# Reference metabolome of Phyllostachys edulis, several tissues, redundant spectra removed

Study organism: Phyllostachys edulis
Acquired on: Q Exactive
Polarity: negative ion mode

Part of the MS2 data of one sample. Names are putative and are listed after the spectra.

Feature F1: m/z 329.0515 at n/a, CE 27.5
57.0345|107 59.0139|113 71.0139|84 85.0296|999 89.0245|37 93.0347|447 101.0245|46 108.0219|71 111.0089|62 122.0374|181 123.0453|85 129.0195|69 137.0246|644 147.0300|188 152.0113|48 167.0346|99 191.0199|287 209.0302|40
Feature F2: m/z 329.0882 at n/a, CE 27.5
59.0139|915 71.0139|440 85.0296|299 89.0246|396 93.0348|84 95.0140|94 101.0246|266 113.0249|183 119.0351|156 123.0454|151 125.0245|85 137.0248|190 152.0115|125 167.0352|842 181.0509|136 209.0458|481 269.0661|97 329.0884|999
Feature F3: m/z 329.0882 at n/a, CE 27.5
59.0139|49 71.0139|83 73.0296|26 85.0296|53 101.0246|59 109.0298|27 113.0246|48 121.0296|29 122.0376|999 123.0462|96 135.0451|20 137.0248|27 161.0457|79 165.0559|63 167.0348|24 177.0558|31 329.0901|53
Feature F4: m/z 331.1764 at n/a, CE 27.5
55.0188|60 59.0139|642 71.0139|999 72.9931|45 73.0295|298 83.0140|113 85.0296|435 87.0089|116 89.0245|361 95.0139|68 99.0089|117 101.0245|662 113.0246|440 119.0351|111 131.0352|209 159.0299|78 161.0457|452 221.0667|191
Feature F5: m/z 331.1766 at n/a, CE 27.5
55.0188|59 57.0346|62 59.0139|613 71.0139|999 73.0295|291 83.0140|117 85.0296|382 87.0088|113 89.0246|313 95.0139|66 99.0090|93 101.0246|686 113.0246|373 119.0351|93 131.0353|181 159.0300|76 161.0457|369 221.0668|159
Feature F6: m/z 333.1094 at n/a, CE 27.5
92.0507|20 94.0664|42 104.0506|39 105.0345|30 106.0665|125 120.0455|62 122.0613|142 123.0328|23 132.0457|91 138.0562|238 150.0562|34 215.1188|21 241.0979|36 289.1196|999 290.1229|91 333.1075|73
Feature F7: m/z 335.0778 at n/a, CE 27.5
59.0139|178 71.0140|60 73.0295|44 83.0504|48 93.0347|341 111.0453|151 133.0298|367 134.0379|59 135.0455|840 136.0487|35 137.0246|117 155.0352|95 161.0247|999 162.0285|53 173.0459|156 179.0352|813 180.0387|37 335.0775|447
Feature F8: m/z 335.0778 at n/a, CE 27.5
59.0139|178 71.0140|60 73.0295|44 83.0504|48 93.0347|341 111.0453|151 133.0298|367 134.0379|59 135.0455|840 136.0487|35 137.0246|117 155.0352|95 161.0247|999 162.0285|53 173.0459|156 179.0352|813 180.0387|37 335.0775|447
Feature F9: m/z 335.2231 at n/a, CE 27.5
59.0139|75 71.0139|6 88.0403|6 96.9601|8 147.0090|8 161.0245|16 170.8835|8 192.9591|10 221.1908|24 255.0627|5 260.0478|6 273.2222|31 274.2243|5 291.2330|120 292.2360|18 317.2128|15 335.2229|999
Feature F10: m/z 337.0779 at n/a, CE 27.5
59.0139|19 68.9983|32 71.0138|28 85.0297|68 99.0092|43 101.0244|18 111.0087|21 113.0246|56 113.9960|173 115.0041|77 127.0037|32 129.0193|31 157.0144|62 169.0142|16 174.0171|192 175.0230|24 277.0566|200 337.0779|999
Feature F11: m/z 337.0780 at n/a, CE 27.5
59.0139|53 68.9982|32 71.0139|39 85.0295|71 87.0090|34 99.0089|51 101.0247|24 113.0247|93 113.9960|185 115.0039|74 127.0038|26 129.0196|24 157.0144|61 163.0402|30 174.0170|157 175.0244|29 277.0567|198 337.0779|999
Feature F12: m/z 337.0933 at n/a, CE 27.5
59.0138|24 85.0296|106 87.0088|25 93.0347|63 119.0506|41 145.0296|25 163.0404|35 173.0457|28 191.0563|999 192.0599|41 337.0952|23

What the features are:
F1 (329.0515): The ion is C13H13O10-. Class: Organooxygen compounds. Estimated probability 1.00.
Peaks:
  57.0345 C3H5O-
  59.0139 C2H3O2-
  71.0139 C3H3O2-
  85.0296 C4H5O2-
  93.0347 C6H5O-
  101.0245 C4H5O3-
  111.0089 C5H3O3-
  122.0374 C7H6O2-•
  123.0453 C7H7O2-
  129.0195 C5H5O4-
  137.0246 C7H5O3-
  147.0300 C5H7O5-
  167.0346 C8H7O4-
  191.0199 C6H7O7-
  209.0302 C6H9O8-
F2 (329.0882): The ion is C14H17O9-.
Peaks:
  59.0139 C2H3O2-
  71.0139 C3H3O2-
  85.0296 C4H5O2-
  89.0246 C3H5O3-
  93.0348 C6H5O-
  95.0140 C5H3O2-
  101.0246 C4H5O3-
  113.0249 C5H5O3-
  119.0351 C4H7O4-
  123.0454 C7H7O2-
  125.0245 C6H5O3-
  137.0248 C7H5O3-
  152.0115 C7H4O4-•
  167.0352 C8H7O4-
  181.0509 C9H9O4-
  209.0458 C10H9O5-
  329.0884 C14H17O9- (precursor)
F3 (329.0882): Likely formula C14H18O9 ([M-H]-, ion C14H17O9-). Class: Organooxygen compounds. Estimated probability 1.00.
Peaks:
  59.0139 C2H3O2-
  71.0139 C3H3O2-
  85.0296 C4H5O2-
  101.0246 C4H5O3-
  113.0246 C5H5O3-
  122.0376 C7H6O2-•
  123.0462 C7H7O2-
  161.0457 C6H9O5-
  165.0559 C9H9O3-
  329.0901 C14H17O9- (precursor)
F4 (331.1764): Likely formula C16H28O7 ([M-H]-, ion C16H27O7-). Class: Prenol lipids. Estimated probability 0.98.
Peaks:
  55.0188 C3H3O-
  59.0139 C2H3O2-
  71.0139 C3H3O2-
  72.9931 C2HO3-
  73.0295 C3H5O2-
  83.0140 C4H3O2-
  85.0296 C4H5O2-
  87.0089 C3H3O3-
  89.0245 C3H5O3-
  95.0139 C5H3O2-
  99.0089 C4H3O3-
  101.0245 C4H5O3-
  113.0246 C5H5O3-
  119.0351 C4H7O4-
  131.0352 C5H7O4-
  159.0299 C6H7O5-
  161.0457 C6H9O5-
  221.0667 C8H13O7-
F5 (331.1766): Likely formula C16H28O7 ([M-H]-, ion C16H27O7-). Class: Prenol lipids. Estimated probability 0.98.
Peaks:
  55.0188 C3H3O-
  57.0346 C3H5O-
  59.0139 C2H3O2-
  71.0139 C3H3O2-
  73.0295 C3H5O2-
  83.0140 C4H3O2-
  85.0296 C4H5O2-
  87.0088 C3H3O3-
  89.0246 C3H5O3-
  95.0139 C5H3O2-
  99.0090 C4H3O3-
  101.0246 C4H5O3-
  113.0246 C5H5O3-
  119.0351 C4H7O4-
  131.0353 C5H7O4-
  159.0300 C6H7O5-
  161.0457 C6H9O5-
  221.0668 C8H13O7-
F6 (333.1094): Likely formula C16H18N2O6 ([M-H]-, ion C16H17N2O6-).
Peaks:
  94.0664 C6H8N-
  106.0665 C7H8N-
  120.0455 C7H6NO-
  122.0613 C7H8NO-
  132.0457 C8H6NO-
  138.0562 C7H8NO2-
  289.1196 C15H17N2O4-
  333.1075 C16H17N2O6- (precursor)
F7 (335.0778): Likely formula C16H16O8 ([M-H]-, ion C16H15O8-). Estimated probability 0.98.
Peaks:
  59.0139 C2H3O2-
  71.0140 C3H3O2-
  73.0295 C3H5O2-
  83.0504 C5H7O-
  93.0347 C6H5O-
  111.0453 C6H7O2-
  133.0298 C8H5O2-
  135.0455 C8H7O2-
  137.0246 C7H5O3-
  155.0352 C7H7O4-
  161.0247 C9H5O3-
  173.0459 C7H9O5-
  179.0352 C9H7O4-
  335.0775 C16H15O8- (precursor)
Ranked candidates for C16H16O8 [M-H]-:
  Dattelic acid, O=C(C=Cc1ccc(O)c(O)c1)OC1CC(C(=O)O)=CC(O)C1O 0.30
  O=C(C=Cc1ccc(O)c(O)c1)OC12CC(O)C(O)C(C1)OC2=O 0.10
  3-Caffeoylquinic acid lactone, O=C(C=Cc1ccc(O)c(O)c1)OC1CC2(O)CC(OC2=O)C1O 0.05
  4-o-caffeoylshikimic acid, O=C(C=Cc1ccc(O)c(O)c1)OC1C(O)C=C(C(=O)O)CC1O 0.05
  O=C(C=Cc1ccc(O)c(O)c1)OC1CC2(O)CC(O)C1OC2=O 0.04
  other 0.46
F8 (335.0778): Likely formula C16H16O8 ([M-H]-, ion C16H15O8-). Class: Cinnamic acids and derivatives.
Peaks:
  59.0139 C2H3O2-
  71.0140 C3H3O2-
  73.0295 C3H5O2-
  83.0504 C5H7O-
  93.0347 C6H5O-
  111.0453 C6H7O2-
  133.0298 C8H5O2-
  135.0455 C8H7O2-
  137.0246 C7H5O3-
  155.0352 C7H7O4-
  161.0247 C9H5O3-
  173.0459 C7H9O5-
  179.0352 C9H7O4-
  335.0775 C16H15O8- (precursor)
Ranked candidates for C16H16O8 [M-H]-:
  Dattelic acid, O=C(C=Cc1ccc(O)c(O)c1)OC1CC(C(=O)O)=CC(O)C1O 0.30
  O=C(C=Cc1ccc(O)c(O)c1)OC12CC(O)C(O)C(C1)OC2=O 0.10
  3-Caffeoylquinic acid lactone, O=C(C=Cc1ccc(O)c(O)c1)OC1CC2(O)CC(OC2=O)C1O 0.05
  4-o-caffeoylshikimic acid, O=C(C=Cc1ccc(O)c(O)c1)OC1C(O)C=C(C(=O)O)CC1O 0.05
  O=C(C=Cc1ccc(O)c(O)c1)OC1CC2(O)CC(O)C1OC2=O 0.04
  other 0.46
F9 (335.2231): Likely formula C20H32O4 ([M-H]-, ion C20H31O4-). Estimated probability 0.94.
Peaks:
  59.0139 C2H3O2-
  71.0139 C3H3O2-
  161.0245 C9H5O3-
  221.1908 C15H25O-
  273.2222 C19H29O-
  291.2330 C19H31O2-
  317.2128 C20H29O3-
  335.2229 C20H31O4- (precursor)
F10 (337.0779): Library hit: ascorbyl glucoside; C12H18O11; [M-H]-; C1(O)=C(OC2OC(CO)C(O)C(O)C2O)C(=O)OC1C(O)CO. Stereochemistry is not determined.
Peaks:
  59.0139 C2H3O2-
  68.9983 C3HO2-
  71.0138 C3H3O2-
  85.0297 C4H5O2-
  99.0092 C4H3O3-
  101.0244 C4H5O3-
  111.0087 C5H3O3-
  113.0246 C5H5O3-
  113.9960 C4H2O4-•
  115.0041 C4H3O4-
  127.0037 C5H3O4-
  129.0193 C5H5O4-
  157.0144 C6H5O5-
  169.0142 C7H5O5-
  174.0171 C6H6O6-•
  277.0566 C10H13O9-
  337.0779 C12H17O11- (precursor)
F11 (337.0780): [M-H]-, C12H18O11, O=C1OC(C(O)CO)C(O)=C1OC1OC(CO)C(O)C(O)C1O, ascorbyl glucoside [level 2] Isomers are not excluded.
Peaks:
  59.0139 C2H3O2-
  68.9982 C3HO2-
  71.0139 C3H3O2-
  85.0295 C4H5O2-
  87.0090 C3H3O3-
  99.0089 C4H3O3-
  101.0247 C4H5O3-
  113.0247 C5H5O3-
  113.9960 C4H2O4-•
  115.0039 C4H3O4-
  127.0038 C5H3O4-
  129.0196 C5H5O4-
  157.0144 C6H5O5-
  174.0170 C6H6O6-•
  277.0567 C10H13O9-
  337.0779 C12H17O11- (precursor)
F12 (337.0933): [M-H]- of C16H18O8. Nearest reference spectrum 1,3,4-trihydroxy-5-[(E)-3-(4-hydroxyphenyl)prop-2-enoyl]oxycyclohexane-1-carboxylic acid, O=C(C=Cc1ccc(O)cc1)OC1CC(O)(C(=O)O)CC(O)C1O; the fit is partial, so an isomer is as likely. Compound class: Organic oxygen compounds > Organooxygen compounds.
Peaks:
  93.0347 C6H5O-
  163.0404 C9H7O3-
  173.0457 C7H9O5-
  191.0563 C7H11O6-
  337.0952 C16H17O8- (precursor)
